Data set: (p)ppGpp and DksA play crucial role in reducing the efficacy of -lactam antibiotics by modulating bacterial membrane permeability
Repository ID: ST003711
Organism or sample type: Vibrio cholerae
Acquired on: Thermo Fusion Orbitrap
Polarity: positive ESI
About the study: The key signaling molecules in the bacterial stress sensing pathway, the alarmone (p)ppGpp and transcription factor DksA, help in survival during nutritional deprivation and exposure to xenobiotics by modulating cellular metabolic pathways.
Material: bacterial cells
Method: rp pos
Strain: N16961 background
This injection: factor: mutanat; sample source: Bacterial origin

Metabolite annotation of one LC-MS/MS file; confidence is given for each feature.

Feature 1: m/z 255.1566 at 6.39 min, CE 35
255.1577 [100%] C12H24NaO4+ (precursor)
57.0701 [19%] C4H9+
55.0544 [14%] C4H7+
83.0860 [14%] C6H11+
69.0702 [13%] C5H9+
81.0702 [12%] C6H9+
71.0858 [9%] C5H11+
97.1015 [9%] C7H13+
95.0859 [9%] C7H11+
225.0434 [7%]
82.1155 [7%]
53.9637 [6%]
191.1627 [6%]
104.0992 [6%]
82.1126 [6%]
What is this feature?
The ion is C12H24NaO4+. This ion alone may not settle the call.

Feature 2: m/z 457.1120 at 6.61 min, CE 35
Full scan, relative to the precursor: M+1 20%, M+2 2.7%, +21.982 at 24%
439.1029 [100%] C17H20N4O8P+ (H2O lost)
243.0887 [42%] C12H11N4O2+
457.1135 [41%] C17H22N4O9P+ (precursor)
359.1360 [29%] C17H19N4O5+ (H3PO4 lost)
81.0338 [14%] C5H5O+
414.1068 [11%] C16H21N3O8P+ (HNCO lost)
172.0871 [9%] C10H10N3+
341.1260 [9%]
421.0932 [8%] C17H18N4O7P+ (2 H2O lost)
117.0549 [8%] C5H9O3+
69.0338 [7%] C4H5O+
98.9847 [7%] H4O4P+
99.0444 [6%] C5H7O2+
439.1367 [5%]
71.0495 [5%] C4H7O+
396.0970 [5%] C16H19N3O7P+ (CH3NO2 lost)
57.0337 [4%] C3H5O+
216.0770 [4%] C11H10N3O2+
Identity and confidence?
[M+H]+, C17H21N4O9P, Cc1cc2nc3c(=O)[nH]c(=O)nc-3n(CC(O)C(O)C(O)COP(=O)(O)O)c2cc1C, flavin mononucleotide [level 2]. Belongs to Nucleosides, nucleotides, and analogues > Flavin nucleotides.

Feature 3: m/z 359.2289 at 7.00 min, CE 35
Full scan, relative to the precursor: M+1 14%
72.0812 [100%] C4H10N+
143.1185 [52%] C7H15N2O+
189.1238 [45%] C8H17N2O3+
171.1131 [33%] C8H15N2O2+
86.0967 [31%] C5H12N+
132.1022 [27%] C6H14NO2+
55.0545 [9%] C4H7+
159.8848 [9%]
120.0060 [9%]
92.9328 [9%]
106.0847 [9%]
221.8694 [8%]
50.0641 [8%]
137.8761 [8%]
127.0739 [8%]
What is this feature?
Likely formula C16H30N4O5 ([M+H]+, ion C16H31N4O5+). Class: Polypeptides.

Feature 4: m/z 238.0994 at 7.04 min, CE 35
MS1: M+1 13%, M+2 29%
125.0159 [100%] C7H6Cl+ chlorobenzyl
238.0999 [24%] C13H17ClNO+ (precursor)
207.0572 [23%] C12H12ClO+ (CH5N lost)
220.0898 [21%] C13H15ClN+ (H2O lost)
179.0628 [18%] C11H12Cl+ (C2H5NO lost)
123.8506 [10%]
160.8560 [10%]
212.9847 [10%]
162.0352 [8%]
What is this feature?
C13H16ClNO, seen as [M+H]+; assigned to Ketamine, CNC1(c2ccccc2Cl)CCCCC1=O. Class: Benzene and substituted derivatives.
Chance of each structure for C13H16ClNO [M+H]+: Ketamine, CNC1(c2ccccc2Cl)CCCCC1=O (91%); other (9%)

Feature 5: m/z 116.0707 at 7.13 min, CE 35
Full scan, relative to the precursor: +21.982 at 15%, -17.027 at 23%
88.0760 [100%] C4H10NO+ (CO lost)
70.0654 [80%] C4H8N+ (CH2O2 lost)
56.0497 [57%] C3H6N+ (C2H4O2 lost)
55.0545 [38%] C4H7+ (CH3NO2 lost)
71.0496 [37%] C4H7O+ (CH3NO lost)
69.0703 [33%]
76.0934 [30%]
72.8889 [29%]
Best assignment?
The ion is C5H10NO2+.

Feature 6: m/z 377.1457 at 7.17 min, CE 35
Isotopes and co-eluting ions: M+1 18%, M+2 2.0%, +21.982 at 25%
377.1472 [100%] C17H21N4O6+ (precursor)
243.0887 [73%] C12H11N4O2+
172.0874 [18%] C10H10N3+
216.0774 [9%] C11H10N3O2+
69.0338 [8%] C4H5O+
57.0337 [6%] C3H5O+
121.0531 [6%]
257.2878 [6%]
282.8982 [6%]
213.1016 [6%]
203.8617 [6%]
103.9251 [6%]
200.0825 [6%] C11H10N3O+
161.0007 [6%]
Identity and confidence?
C17H20N4O6, [M+H]+: Riboflavin or an isomer (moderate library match). Cc1cc2nc3c(=O)[nH]c(=O)nc-3n(CC(O)C(O)C(O)CO)c2cc1C. Belongs to Pteridines and derivatives.

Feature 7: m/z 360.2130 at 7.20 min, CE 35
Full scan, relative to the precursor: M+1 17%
72.0812 [100%] C4H10N+
231.1712 [20%] C11H23N2O3+
86.0969 [19%] C5H12N+
229.1191 [16%] C10H17N2O4+
84.0448 [6%] C4H6NO+
132.1024 [4%] C6H14NO2+
55.0545 [4%]
185.1657 [2%]
Identity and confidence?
Likely formula C16H29N3O6 ([M+H]+, ion C16H30N3O6+). Class: Carboxylic acids and derivatives.

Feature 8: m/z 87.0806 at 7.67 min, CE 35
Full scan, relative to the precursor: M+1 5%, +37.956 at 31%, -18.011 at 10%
69.0704 [100%] C5H9+ (H2O lost)
87.0808 [42%] C5H11O+ (precursor)
68.8891 [20%]
Best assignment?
The ion is C5H11O+.
Chance of each structure for C5H10O [M+H]+: Cyclopentanol, OC1CCCC1 (14%); 2-methyl-3-buten-2-ol, C=CC(C)(C)O (8%); other (78%)

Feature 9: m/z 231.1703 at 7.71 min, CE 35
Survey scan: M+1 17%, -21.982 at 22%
72.0812 [100%] C4H10N+
198.9853 [21%]
55.0545 [16%] C4H7+
86.0969 [13%] C5H12N+
223.7923 [10%]
135.1002 [8%]
90.9315 [8%]
82.1037 [8%]
What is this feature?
Likely formula C11H22N2O3 ([M+H]+, ion C11H23N2O3+). Class: Carboxylic acids and derivatives.
Chance of each structure for C11H22N2O3 [M+H]+: Valylleucine, CC(C)CC(NC(=O)C(N)C(C)C)C(=O)O (8%); ValylIsoleucine, CCC(C)C(NC(=O)C(N)C(C)C)C(=O)O (5%); other (87%)

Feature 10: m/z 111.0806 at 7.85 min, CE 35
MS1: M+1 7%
111.0810 [100%] C7H11O+ (precursor)
55.0546 [38%] C4H7+ (C3H4O lost)
93.0701 [25%] C7H9+ (H2O lost)
69.0701 [24%] C5H9+ (C2H2O lost)
91.0546 [14%]
95.0494 [14%] C6H7O+ (CH4 lost)
55.0181 [12%] C3H3O+ (C4H8 lost)
69.0336 [6%] C4H5O+ (C3H6 lost)
99.0548 [6%]
Identity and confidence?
The ion is C7H11O+.

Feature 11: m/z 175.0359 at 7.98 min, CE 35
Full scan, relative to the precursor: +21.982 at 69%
88.0220 [100%] C3H6NS+ (C3H5NS lost)
122.0099 [32%] C3H8NS2+ (C3H3N lost)
54.0340 [9%] C3H4N+
98.9599 [6%]
84.9599 [3%]
Which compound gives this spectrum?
The ion is C6H11N2S2+.

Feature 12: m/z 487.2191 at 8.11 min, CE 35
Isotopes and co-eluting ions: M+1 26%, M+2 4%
487.2207 [100%] C24H31N4O7+ (precursor)
194.0819 [73%] C10H12NO3+
137.0239 [40%] C7H5O3+
443.1943 [20%] C22H27N4O6+ (C2H4O lost)
233.0929 [16%] C12H13N2O3+
277.1194 [16%] C14H17N2O4+
141.1028 [15%] C7H13N2O+
351.2042 [10%] C17H27N4O4+
192.0662 [9%] C10H10NO3+
307.1776 [5%]
249.1244 [3%] C13H17N2O3+
237.1238 [3%]
166.0508 [3%]
251.1401 [2%]
115.1235 [2%]
289.1664 [2%]
141.1389 [2%]
333.1926 [2%]
Best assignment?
Likely formula C24H30N4O7 ([M+H]+, ion C24H31N4O7+). Class: Benzene and substituted derivatives.
Chance of each structure: CC1OC(c2cccc(O)c2O)=NC1C(=O)NCCCNCCCNC(=O)c1cccc(O)c1O as [M+H]+ (in silico) (19%); CC(O)C(NC(=O)c1cccc(O)c1O)C(=O)NCCCNCCCNC(=O)c1cccc(O)c1O as [M+H-H2O]+ (6%); other (75%)

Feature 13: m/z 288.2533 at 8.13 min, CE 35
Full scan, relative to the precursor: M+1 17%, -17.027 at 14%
288.2545 [100%] C16H34NO3+ (precursor)
270.2439 [33%] C16H32NO2+ (H2O lost)
88.0762 [22%] C4H10NO+
69.0702 [18%] C5H9+
70.0653 [16%] C4H8N+
111.1171 [15%] C8H15+
112.1207 [13%]
149.9937 [10%]
102.0916 [8%] C5H12NO+
149.9753 [7%]
70.0735 [6%]
183.0541 [6%]
110.1488 [6%]
150.0019 [5%]
55.0543 [5%] C4H7+
282.0907 [5%]
192.1935 [5%]
156.9464 [5%]
Which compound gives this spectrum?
The ion is C16H34NO3+.

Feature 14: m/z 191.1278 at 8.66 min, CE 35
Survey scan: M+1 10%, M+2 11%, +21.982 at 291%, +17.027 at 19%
73.0290 [100%] C3H5O2+
57.0703 [3%]
What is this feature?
Likely formula C9H18O4 ([M+H]+, ion C9H19O4+). Class: Carboxylic acids and derivatives.
Chance of each structure for C9H18O4 [M+H]+: 2-(2-butoxyethoxy)ethyl formate, CCCCOCCOCCOC=O (26%); other (74%)

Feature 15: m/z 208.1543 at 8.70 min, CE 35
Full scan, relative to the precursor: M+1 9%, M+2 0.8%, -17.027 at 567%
73.0290 [100%] C3H5O2+
89.0602 [3%]
Annotation?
The ion is C9H22NO4+. Class: Carboxylic acids and derivatives.

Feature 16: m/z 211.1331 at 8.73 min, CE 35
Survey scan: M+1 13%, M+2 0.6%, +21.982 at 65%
123.0810 [100%] C8H11O+ (C4H8O2 lost)
211.1336 [84%] C12H19O3+ (precursor)
153.0916 [72%] C9H13O2+ (C3H6O lost)
111.0445 [19%] C6H7O2+
125.0966 [18%] C8H13O+ (C4H6O2 lost)
151.1124 [11%] C10H15O+ (C2H4O2 lost)
165.1280 [11%] C11H17O+ (CH2O2 lost)
107.0860 [9%] C8H11+
95.0860 [8%] C7H11+
127.0759 [7%] C7H11O2+ (C5H8O lost)
81.0703 [7%] C6H9+
193.1231 [6%] C12H17O2+ (H2O lost)
141.0916 [4%] C8H13O2+ (C4H6O lost)
67.0546 [4%] C5H7+
71.0496 [4%]
109.0652 [3%]
111.0810 [3%]
105.0703 [3%]
What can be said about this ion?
The ion is C12H19O3+.

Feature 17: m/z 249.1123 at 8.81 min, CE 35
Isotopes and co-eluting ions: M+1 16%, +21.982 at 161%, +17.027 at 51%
161.0604 [100%] C10H9O2+ (C4H8O2 lost)
159.1175 [45%] C12H15+ (C2H2O4 lost)
105.0705 [28%] C8H9+
142.0779 [14%] C11H10+•
157.1017 [14%] C12H13+ (C2H4O4 lost)
131.0861 [12%] C10H11+
159.0811 [8%] C11H11O+ (C3H6O3 lost)
117.0706 [8%] C9H9+
144.0939 [8%]
203.1071 [7%] C13H15O2+ (CH2O2 lost)
80.9483 [6%]
177.0877 [6%]
102.9343 [6%]
164.1606 [5%]
58.0154 [5%]
71.0916 [5%]
What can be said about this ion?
Likely formula C14H16O4 ([M+H]+, ion C14H17O4+).

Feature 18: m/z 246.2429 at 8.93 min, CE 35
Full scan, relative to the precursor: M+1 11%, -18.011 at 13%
246.2435 [100%] C14H32NO2+ (precursor)
88.0759 [18%]
228.2327 [14%] C14H30NO+ (H2O lost)
70.0653 [14%]
57.0701 [12%] C4H9+
102.0916 [7%]
137.0508 [7%]
203.2565 [6%]
62.0602 [6%]
138.0667 [6%]
56.9099 [5%]
55.0544 [5%] C4H7+
Best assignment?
The ion is C14H32NO2+. Class: Fatty Acyls.

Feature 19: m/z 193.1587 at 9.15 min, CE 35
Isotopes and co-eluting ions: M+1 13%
193.1593 [100%] C13H21O+ (precursor)
59.0495 [71%] C3H7O+
137.0966 [69%] C9H13O+ (C4H8 lost)
67.0546 [34%] C5H7+
109.1018 [32%] C8H13+ (C5H8O lost)
81.0703 [16%] C6H9+
119.0859 [13%] C9H11+ (C4H10O lost)
135.1172 [12%] C10H15+ (C3H6O lost)
95.0857 [12%] C7H11+ (C6H10O lost)
175.1485 [11%] C13H19+ (H2O lost)
151.1120 [10%] C10H15O+ (C3H6 lost)
91.0545 [9%] C7H7+
69.0702 [8%] C5H9+
121.1014 [7%] C9H13+ (C4H8O lost)
109.0650 [7%] C7H9O+ (C6H12 lost)
79.0545 [6%] C6H7+
107.0859 [6%] C8H11+ (C5H10O lost)
84.9601 [5%]
Identity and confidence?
The ion is C13H21O+. Possibly formed in the source.

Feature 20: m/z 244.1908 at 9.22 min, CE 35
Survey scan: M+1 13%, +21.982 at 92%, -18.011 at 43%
226.1810 [100%] C13H24NO2+ (H2O lost)
180.1752 [34%] C12H22N+ (CH2O2 + H2O lost)
83.0861 [31%] C6H11+
95.0861 [30%] C7H11+
69.0703 [25%] C5H9+
81.0703 [23%] C6H9+
55.0546 [22%] C4H7+
163.1484 [17%] C12H19+ (CH7NO3 lost)
208.1702 [16%] C13H22NO+ (2 H2O lost)
97.1014 [15%] C7H13+
107.0858 [15%] C8H11+
121.1016 [14%] C9H13+
67.0545 [13%] C5H7+
79.0544 [13%] C6H7+
111.0810 [9%] C7H11O+
181.1594 [7%] C12H21O+ (CH5NO2 lost)
198.1859 [7%] C12H24NO+ (CH2O2 lost)
57.0701 [7%] C4H9+
Annotation?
Likely formula C13H25NO3 ([M+H]+, ion C13H26NO3+). Class: Fatty Acyls.
Chance of each structure for C13H25NO3 [M+H]+: 13-amino-13-oxotridecanoic acid, NC(=O)CCCCCCCCCCCC(=O)O (in silico) (21%); other (79%)

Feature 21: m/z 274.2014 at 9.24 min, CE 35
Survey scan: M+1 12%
76.0397 [100%] C2H6NO2+
57.0701 [10%] C4H9+
59.0494 [8%] C3H7O+
55.0545 [7%] C4H7+
163.1487 [5%] C12H19+
71.0859 [5%] C5H11+
81.0701 [5%] C6H9+
97.1018 [5%] C7H13+
180.1440 [5%]
95.0856 [4%] C7H11+
76.9969 [4%]
131.1569 [4%]
Which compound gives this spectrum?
The ion is C14H28NO4+. Class: Carboxylic acids and derivatives.

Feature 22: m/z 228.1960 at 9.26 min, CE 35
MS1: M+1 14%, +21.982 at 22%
95.0860 [100%] C7H11+
67.0546 [69%] C5H7+
81.0703 [58%] C6H9+
109.1017 [46%] C8H13+
175.1487 [35%] C13H19+ (2 H2O + NH3 lost)
83.0860 [31%] C6H11+
69.0703 [24%] C5H9+
97.1017 [16%] C7H13+
93.0703 [14%] C7H9+
193.1595 [13%] C13H21O+ (H2O + NH3 lost)
133.1018 [12%] C10H13+ (C3H13NO2 lost)
119.0860 [12%] C9H11+
79.0546 [10%] C6H7+
91.0546 [8%] C7H7+
147.1174 [7%] C11H15+ (C2H11NO2 lost)
105.0704 [7%] C8H9+
107.0859 [6%] C8H11+
123.1173 [6%] C9H15+
Best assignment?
The ion is C13H26NO2+.

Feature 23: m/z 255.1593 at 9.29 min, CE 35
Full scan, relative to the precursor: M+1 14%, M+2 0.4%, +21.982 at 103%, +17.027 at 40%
195.1386 [100%] C12H19O2+ (C2H4O2 lost)
109.1017 [32%] C8H13+
255.1579 [27%] C14H23O4+ (precursor)
149.1331 [18%] C11H17+
139.0759 [15%] C8H11O2+
151.1488 [14%] C11H19+
167.1436 [12%] C11H19O+ (C3H4O3 lost)
95.0860 [11%] C7H11+
111.0810 [11%] C7H11O+
137.0966 [10%] C9H13O+
107.0861 [9%] C8H11+
57.0702 [7%] C4H9+
125.0965 [7%] C8H13O+
135.0810 [7%] C9H11O+
83.0860 [6%] C6H11+
67.0546 [6%] C5H7+
93.0703 [5%] C7H9+
81.0703 [5%] C6H9+
Best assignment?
The ion is C14H23O4+.

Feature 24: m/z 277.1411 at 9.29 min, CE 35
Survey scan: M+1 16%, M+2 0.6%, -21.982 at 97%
277.1420 [100%] C14H22NaO4+ (precursor)
59.0496 [8%] C3H7O+
57.0701 [5%] C4H9+
71.0857 [3%] C5H11+
60.0526 [2%]
85.1016 [2%] C6H13+
86.1049 [2%]
235.1699 [2%]
58.0735 [2%]
72.0893 [1%]
112.1311 [1%]
93.0504 [1%]
Identity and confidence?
The ion is C14H22NaO4+. This ion alone may not settle the call.

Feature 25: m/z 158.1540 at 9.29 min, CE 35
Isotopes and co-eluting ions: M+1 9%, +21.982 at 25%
158.1546 [100%] C9H20NO+ (precursor)
102.0918 [47%] C5H12NO+ (C4H8 lost)
57.0703 [24%] C4H9+
84.9602 [4%]
56.9651 [1%]
Which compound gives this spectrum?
Likely formula C9H19NO ([M+H]+, ion C9H20NO+).

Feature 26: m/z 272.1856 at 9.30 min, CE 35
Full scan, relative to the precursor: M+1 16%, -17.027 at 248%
195.1386 [100%] C12H19O2+ (C2H7NO2 lost)
255.1600 [55%] C14H23O4+ (NH3 lost)
109.1017 [21%] C8H13+
151.1486 [13%] C11H19+
149.1330 [12%] C11H17+
57.0702 [11%] C4H9+
139.0759 [10%] C8H11O2+
167.1436 [8%] C11H19O+
95.0859 [7%] C7H11+
111.0809 [6%] C7H11O+
137.0968 [5%] C9H13O+
107.0859 [5%] C8H11+
125.0966 [4%] C8H13O+
135.0808 [4%]
193.1594 [3%]
191.1438 [3%]
119.0862 [3%]
59.0496 [2%]
Which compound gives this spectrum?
The ion is C14H26NO4+.

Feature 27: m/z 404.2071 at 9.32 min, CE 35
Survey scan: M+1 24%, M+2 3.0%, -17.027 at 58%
105.0705 [100%] C8H9+
121.0653 [41%] C8H9O+
69.0339 [12%] C4H5O+
93.0703 [12%] C7H9+
147.0658 [5%] C6H11O4+
129.0552 [5%] C6H9O3+
267.1236 [4%] C14H19O5+
83.0496 [4%] C5H7O+
387.1815 [4%]
85.0289 [4%]
111.0446 [4%]
119.0496 [2%]
81.0340 [2%]
Identity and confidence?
Likely formula C22H26O6 ([M+NH4]+, ion C22H30NO6+).
Chance of each structure for C22H26O6 [M+NH4]+: Cc1ccc(C2OC3COC(c4ccc(C)cc4)OC3C(C(O)CO)O2)cc1 (47%); Cc1ccc(C2OCC(C(O)C(O)C3COC(c4ccc(C)cc4)O3)O2)cc1 (9%); Cc1ccccc1C1OC2COC(c3ccccc3C)OC2C(C(O)CO)O1 (4%); Cc1ccc(C2OCC(C3OC(c4ccc(C)cc4)OC3C(O)CO)O2)cc1 (3%); other (37%)

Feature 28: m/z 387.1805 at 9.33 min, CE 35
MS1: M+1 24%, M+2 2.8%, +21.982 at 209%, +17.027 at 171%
105.0705 [100%] C8H9+
121.0654 [7%] C8H9O+
93.0704 [3%]
69.0339 [3%]
119.0496 [2%]
79.0547 [2%]
What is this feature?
The ion is C22H27O6+.

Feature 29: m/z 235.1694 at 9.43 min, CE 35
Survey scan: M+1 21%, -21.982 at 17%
235.1700 [100%] C15H23O2+ (precursor)
121.1016 [36%] C9H13+
179.1436 [29%] C12H19O+ (C3H4O lost)
101.0601 [29%] C5H9O2+
59.0494 [26%] C3H7O+
84.9599 [17%]
135.0808 [17%] C9H11O+
119.0859 [16%] C9H11+
135.1172 [16%] C10H15+
57.0338 [16%] C3H5O+
57.0702 [15%] C4H9+
149.9997 [11%]
83.0495 [11%] C5H7O+
217.1595 [10%] C15H21O+ (H2O lost)
93.0703 [10%] C7H9+
91.0547 [10%] C7H7+
81.0703 [9%] C6H9+
95.0858 [9%] C7H11+
What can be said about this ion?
The ion is C15H23O2+.
